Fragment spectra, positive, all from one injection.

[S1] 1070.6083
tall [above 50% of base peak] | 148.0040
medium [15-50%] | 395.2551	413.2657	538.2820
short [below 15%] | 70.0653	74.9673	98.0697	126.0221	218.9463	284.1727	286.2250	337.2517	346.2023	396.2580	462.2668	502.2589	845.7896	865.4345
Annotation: Not annotated. RT 219 s.

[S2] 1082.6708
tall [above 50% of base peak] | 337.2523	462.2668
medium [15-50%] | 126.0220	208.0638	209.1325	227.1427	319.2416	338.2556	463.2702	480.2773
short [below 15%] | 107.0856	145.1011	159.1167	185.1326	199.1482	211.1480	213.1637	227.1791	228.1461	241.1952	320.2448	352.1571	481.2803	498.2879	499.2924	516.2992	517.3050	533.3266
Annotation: No annotation. RT 217 s.

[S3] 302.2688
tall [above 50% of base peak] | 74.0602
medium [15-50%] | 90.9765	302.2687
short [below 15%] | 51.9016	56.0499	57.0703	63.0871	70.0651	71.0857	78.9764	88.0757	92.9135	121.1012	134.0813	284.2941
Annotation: Ion formula C17H36NO3+; adduct and structure open. RT 280 s.
Assigned peaks: 302.2687 = precursor; 134.0813 = C5H12NO3+; 88.0757 = C4H10NO+; 74.0602 = C3H8NO+; 71.0857 = C5H11+; 57.0703 = C4H9+; 56.0499 = C3H6N+

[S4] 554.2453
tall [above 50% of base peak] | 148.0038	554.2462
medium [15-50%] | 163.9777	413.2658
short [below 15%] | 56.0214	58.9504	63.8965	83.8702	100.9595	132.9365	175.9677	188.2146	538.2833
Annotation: Not annotated. RT 218 s.

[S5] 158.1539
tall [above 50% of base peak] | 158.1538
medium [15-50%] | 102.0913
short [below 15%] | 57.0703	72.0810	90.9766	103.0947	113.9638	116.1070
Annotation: Ion C9H20NO+, likely [M+H]+ of C9H19NO; structure open. RT 244 s.
Assigned peaks: 158.1538 = precursor; 102.0913 = C5H12NO+; 57.0703 = C4H9+

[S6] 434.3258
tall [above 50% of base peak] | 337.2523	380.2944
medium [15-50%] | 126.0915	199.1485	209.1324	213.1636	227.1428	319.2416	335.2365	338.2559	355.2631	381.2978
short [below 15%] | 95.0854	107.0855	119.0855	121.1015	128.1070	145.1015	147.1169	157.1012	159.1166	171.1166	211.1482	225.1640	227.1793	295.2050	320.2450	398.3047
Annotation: Ion formula C26H44NO4+; adduct and structure open. RT 216 s.
Assigned peaks: 398.3047 = C26H40NO2+; 380.2944 = C26H38NO+; 355.2631 = C24H35O2+; 337.2523 = C24H33O+; 335.2365 = C24H31O+; 319.2416 = C24H31+; 227.1793 = C17H23+; 227.1428 = C16H19O+; 225.1640 = C17H21+; 213.1636 = C16H21+; 211.1482 = C16H19+; 209.1324 = C16H17+; 199.1485 = C15H19+; 171.1166 = C13H15+; 159.1166 = C12H15+; 157.1012 = C12H13+; 147.1169 = C11H15+; 145.1015 = C11H13+; 128.1070 = C7H14NO+; 126.0915 = C7H12NO+; 121.1015 = C9H13+; 119.0855 = C9H11+; 107.0855 = C8H11+; 95.0854 = C7H11+

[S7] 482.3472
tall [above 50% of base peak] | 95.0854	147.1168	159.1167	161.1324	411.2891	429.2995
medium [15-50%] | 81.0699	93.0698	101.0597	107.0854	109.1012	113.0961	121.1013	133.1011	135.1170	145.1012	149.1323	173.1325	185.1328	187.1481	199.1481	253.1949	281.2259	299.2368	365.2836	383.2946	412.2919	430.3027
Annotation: Level 3: related to the [M+NH4]+ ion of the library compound, CCC1C(O)C2C(CC(O)C3(C)C(C(C)CC(C)C(=O)O)CCC23)C2(C)CCC(O)CC12, with +O -H2 (+13.9793 Da). Likely C27H44O6, observed as [M+NH4]+. Treat the relationship as a lead only. RT 252 s.
Assigned peaks: 429.2995 = C27H41O4+; 411.2891 = C27H39O3+; 253.1949 = C19H25+; 199.1481 = C15H19+; 187.1481 = C14H19+; 185.1328 = C14H17+; 173.1325 = C13H17+; 161.1324 = C12H17+; 159.1167 = C12H15+; 149.1323 = C11H17+; 147.1168 = C11H15+; 145.1012 = C11H13+; 135.1170 = C10H15+; 133.1011 = C10H13+; 121.1013 = C9H13+; 109.1012 = C8H13+; 107.0854 = C8H11+; 95.0854 = C7H11+; 93.0698 = C7H9+; 81.0699 = C6H9+

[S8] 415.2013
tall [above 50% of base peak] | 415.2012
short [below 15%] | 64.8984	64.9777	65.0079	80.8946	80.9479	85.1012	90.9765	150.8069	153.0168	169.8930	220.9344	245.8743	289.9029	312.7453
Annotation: Unknown. RT 256 s.

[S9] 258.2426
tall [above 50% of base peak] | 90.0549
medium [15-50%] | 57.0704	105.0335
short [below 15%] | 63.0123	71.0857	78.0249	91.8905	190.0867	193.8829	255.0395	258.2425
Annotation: Ion C15H32NO2+, likely [M+H]+ of C15H31NO2; structure open. RT 281 s.
Assigned peaks: 258.2425 = precursor; 90.0549 = C3H8NO2+; 71.0857 = C5H11+; 57.0704 = C4H9+

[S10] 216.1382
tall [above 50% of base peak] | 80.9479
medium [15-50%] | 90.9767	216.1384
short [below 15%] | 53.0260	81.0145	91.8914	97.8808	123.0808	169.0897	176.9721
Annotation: Unknown. RT 274 s.

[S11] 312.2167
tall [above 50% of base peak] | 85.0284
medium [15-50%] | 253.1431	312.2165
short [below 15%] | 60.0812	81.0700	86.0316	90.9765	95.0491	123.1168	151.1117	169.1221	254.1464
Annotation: CAR 10:2, C17H29NO4, [M+H]+; acylcarnitine by its class-specific fragments. RT 225 s.
Assigned peaks: 312.2165 = precursor; 253.1431 = C14H21O4+; 169.1221 = C10H17O2+; 151.1117 = C10H15O+; 123.1168 = C9H15+; 85.0284 = C4H5O2+; 81.0700 = C6H9+

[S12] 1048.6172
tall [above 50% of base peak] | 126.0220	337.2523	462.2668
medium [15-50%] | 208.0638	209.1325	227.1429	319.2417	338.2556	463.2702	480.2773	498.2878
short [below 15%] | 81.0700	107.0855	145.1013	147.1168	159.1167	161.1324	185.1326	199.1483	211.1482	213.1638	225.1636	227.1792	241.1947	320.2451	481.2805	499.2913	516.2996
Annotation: Ion formula C52H94N3O14S2+; adduct and structure open. Another ion of the same compound would help confirm this. RT 216 s.
Assigned peaks: 498.2878 = C26H44NO6S+; 480.2773 = C26H42NO5S+; 241.1947 = C18H25+; 227.1792 = C17H23+; 227.1429 = C16H19O+; 225.1636 = C17H21+; 213.1638 = C16H21+; 211.1482 = C16H19+; 208.0638 = C7H14NO4S+; 199.1483 = C15H19+; 185.1326 = C14H17+; 161.1324 = C12H17+; 159.1167 = C12H15+; 147.1168 = C11H15+; 145.1013 = C11H13+; 126.0220 = C2H8NO3S+; 107.0855 = C8H11+; 81.0700 = C6H9+

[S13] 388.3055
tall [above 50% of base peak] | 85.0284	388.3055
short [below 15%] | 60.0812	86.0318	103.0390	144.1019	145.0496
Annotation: CAR 14:0;O, C21H41NO5, [M+H]+; acylcarnitine by its class-specific fragments. RT 268 s.
Assigned peaks: 388.3055 = precursor; 145.0496 = C6H9O4+; 85.0284 = C4H5O2+; 60.0812 = C3H10N+

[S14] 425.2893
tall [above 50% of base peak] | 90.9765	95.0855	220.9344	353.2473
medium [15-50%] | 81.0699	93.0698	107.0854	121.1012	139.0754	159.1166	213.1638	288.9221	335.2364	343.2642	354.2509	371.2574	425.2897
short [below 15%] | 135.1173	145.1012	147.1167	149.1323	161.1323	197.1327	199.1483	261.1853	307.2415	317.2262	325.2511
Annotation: Ion C24H41O6+, likely [M+H]+ of C24H40O6; structure open. RT 263 s.
Assigned peaks: 425.2897 = precursor; 371.2574 = C24H35O3+; 353.2473 = C24H33O2+; 343.2642 = C23H35O2+; 335.2364 = C24H31O+; 307.2415 = C23H31+; 261.1853 = C17H25O2+; 213.1638 = C16H21+; 199.1483 = C15H19+; 197.1327 = C15H17+; 161.1323 = C12H17+; 159.1166 = C12H15+; 149.1323 = C11H17+; 147.1167 = C11H15+; 145.1012 = C11H13+; 139.0754 = C8H11O2+; 135.1173 = C10H15+; 121.1012 = C9H13+; 107.0854 = C8H11+; 95.0855 = C7H11+; 93.0698 = C7H9+; 81.0699 = C6H9+

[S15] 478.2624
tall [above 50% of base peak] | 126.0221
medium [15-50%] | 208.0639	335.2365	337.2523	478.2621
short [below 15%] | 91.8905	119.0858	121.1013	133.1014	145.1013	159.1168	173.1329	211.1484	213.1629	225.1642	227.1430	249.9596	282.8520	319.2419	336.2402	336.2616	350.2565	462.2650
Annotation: Ion formula C26H40NO5S+; adduct and structure open. RT 231 s.
Assigned peaks: 478.2621 = precursor; 337.2523 = C24H33O+; 335.2365 = C24H31O+; 319.2419 = C24H31+; 227.1430 = C16H19O+; 225.1642 = C17H21+; 213.1629 = C16H21+; 211.1484 = C16H19+; 208.0639 = C7H14NO4S+; 173.1329 = C13H17+; 159.1168 = C12H15+; 145.1013 = C11H13+; 133.1014 = C10H13+; 126.0221 = C2H8NO3S+; 121.1013 = C9H13+; 119.0858 = C9H11+

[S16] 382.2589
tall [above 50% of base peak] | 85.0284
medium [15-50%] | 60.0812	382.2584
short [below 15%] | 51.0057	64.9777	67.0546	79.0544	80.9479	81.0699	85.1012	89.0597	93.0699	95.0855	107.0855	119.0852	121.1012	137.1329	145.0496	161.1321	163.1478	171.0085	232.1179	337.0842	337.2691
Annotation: Level 3: CAR 14:3;O | C21H35NO5 | [M+H]+. RT 242 s.
Assigned peaks: 382.2584 = precursor; 232.1179 = C10H18NO5+; 163.1478 = C12H19+; 161.1321 = C12H17+; 145.0496 = C6H9O4+; 121.1012 = C9H13+; 107.0855 = C8H11+; 95.0855 = C7H11+; 93.0699 = C7H9+; 85.1012 = C6H13+; 85.0284 = C4H5O2+; 81.0699 = C6H9+; 79.0544 = C6H7+; 60.0812 = C3H10N+

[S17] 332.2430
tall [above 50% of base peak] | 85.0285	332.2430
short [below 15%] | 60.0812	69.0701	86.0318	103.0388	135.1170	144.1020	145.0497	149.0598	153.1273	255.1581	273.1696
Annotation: Lipid: CAR 10:0;O (C17H33NO5, [M+H]+). RT 210 s.
Assigned peaks: 332.2430 = precursor; 153.1273 = C10H17O+; 149.0598 = C9H9O2+; 145.0497 = C6H9O4+; 144.1020 = C7H14NO2+; 85.0285 = C4H5O2+; 60.0812 = C3H10N+

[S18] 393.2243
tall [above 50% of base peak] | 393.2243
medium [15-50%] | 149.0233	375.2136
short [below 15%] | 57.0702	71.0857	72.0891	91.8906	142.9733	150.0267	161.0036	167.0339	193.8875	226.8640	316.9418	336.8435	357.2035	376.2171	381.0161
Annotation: Ion C20H34NaO6+, likely [M+Na]+ of C20H34O6; structure open. RT 208 s.
Chance of each structure for C20H34O6 [M+Na]+: 0.30 6-keto-PGF1a, CCCCCC(O)C=CC1C(O)CC(O)C1CC(=O)CCCCC(=O)O; 0.08 19R-Hydroxy-PGE1, CC(O)CCCC(O)C=CC1C(O)CC(=O)C1CCCCCCC(=O)O; 0.07 CC1(O)CC23CC1CCC2C(C)(O)C1CC(O)C(C)(C)C1(O)C(O)C3O; 0.05 grayanotoxin III, CC1(O)CC23CC(O)C4(O)C(CC(O)C4(C)C)C(C)(O)C2CCC1C3O; 0.03 19-hydroxyprostaglandin H1, CC(O)CCCC(O)C=CC1C2CC(OO2)C1CCCCCCC(=O)O; 0.47 none of these
Assigned peaks: 393.2243 = precursor; 375.2136 = C20H32NaO5+; 167.0339 = C8H7O4+; 149.0233 = C8H5O3+; 71.0857 = C5H11+; 57.0702 = C4H9+

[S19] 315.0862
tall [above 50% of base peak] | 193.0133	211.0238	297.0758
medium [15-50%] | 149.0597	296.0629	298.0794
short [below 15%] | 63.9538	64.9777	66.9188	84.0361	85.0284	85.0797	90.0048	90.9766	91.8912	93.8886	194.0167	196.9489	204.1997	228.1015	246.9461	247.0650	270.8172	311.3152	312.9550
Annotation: Ion C17H15O6+, likely [M+H]+ of C17H14O6; structure open. RT 249 s.
Assigned peaks: 297.0758 = C17H13O5+; 211.0238 = C9H7O6+; 193.0133 = C9H5O5+; 149.0597 = C9H9O2+; 85.0284 = C4H5O2+

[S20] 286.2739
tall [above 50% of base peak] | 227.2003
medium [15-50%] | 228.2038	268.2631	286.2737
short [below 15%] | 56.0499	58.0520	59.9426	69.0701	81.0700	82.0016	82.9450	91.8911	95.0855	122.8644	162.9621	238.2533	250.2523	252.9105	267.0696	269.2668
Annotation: Ion formula C17H36NO2+; adduct and structure open. RT 277 s.
Chance of each structure for C17H36NO2 [M]+: 0.36 2-dodecanoyloxyethyl(trimethyl)azanium, CCCCCCCCCCCC(=O)OCC[N+](C)(C)C; 0.64 none of these
Assigned peaks: 286.2737 = precursor; 268.2631 = C17H34NO+; 250.2523 = C17H32N+; 227.2003 = C14H27O2+; 95.0855 = C7H11+; 81.0700 = C6H9+; 69.0701 = C5H9+

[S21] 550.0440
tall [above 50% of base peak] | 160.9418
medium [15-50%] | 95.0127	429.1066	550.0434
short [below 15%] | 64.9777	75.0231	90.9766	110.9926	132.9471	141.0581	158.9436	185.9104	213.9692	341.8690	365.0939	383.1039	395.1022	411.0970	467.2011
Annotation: Unassigned. RT 286 s.

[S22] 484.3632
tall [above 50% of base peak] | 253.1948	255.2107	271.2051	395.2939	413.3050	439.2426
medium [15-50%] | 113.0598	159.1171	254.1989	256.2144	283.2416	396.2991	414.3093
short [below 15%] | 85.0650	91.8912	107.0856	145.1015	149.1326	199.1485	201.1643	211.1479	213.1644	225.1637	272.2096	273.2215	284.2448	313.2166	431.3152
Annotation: Ion C27H50NO6+, likely [M+NH4]+ of C27H46O6; structure open. Class: Steroids and steroid derivatives. RT 238 s.
Chance of each structure for C27H46O6 [M+NH4]+: 0.35 CC(CCC(O)C(C)C1C(O)CC2C3C(O)CC4CC(O)CCC4(C)C3CCC21C)C(=O)O; 0.13 CC(CCC(O)C(C)C1CC(O)C2C3C(O)CC4CC(O)CCC4(C)C3CCC12C)C(=O)O; 0.05 CC(CCC(O)C(C)C1CCC2C3C(O)CC4CC(O)CCC4(C)C3CC(O)C12C)C(=O)O; 0.47 none of these
Assigned peaks: 431.3152 = C27H43O4+; 413.3050 = C27H41O3+; 395.2939 = C27H39O2+; 255.2107 = C19H27+; 253.1948 = C19H25+; 225.1637 = C17H21+; 213.1644 = C16H21+; 211.1479 = C16H19+; 201.1643 = C15H21+; 199.1485 = C15H19+; 159.1171 = C12H15+; 149.1326 = C11H17+; 145.1015 = C11H13+; 113.0598 = C6H9O2+; 107.0856 = C8H11+; 85.0650 = C5H9O+

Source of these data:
Organism: Mus sp.
MS platform: Q Exactive
Preparation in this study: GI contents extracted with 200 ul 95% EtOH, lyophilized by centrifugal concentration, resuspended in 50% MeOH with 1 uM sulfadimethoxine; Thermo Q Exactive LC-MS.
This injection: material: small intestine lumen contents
Title: Mice GI lumen contents
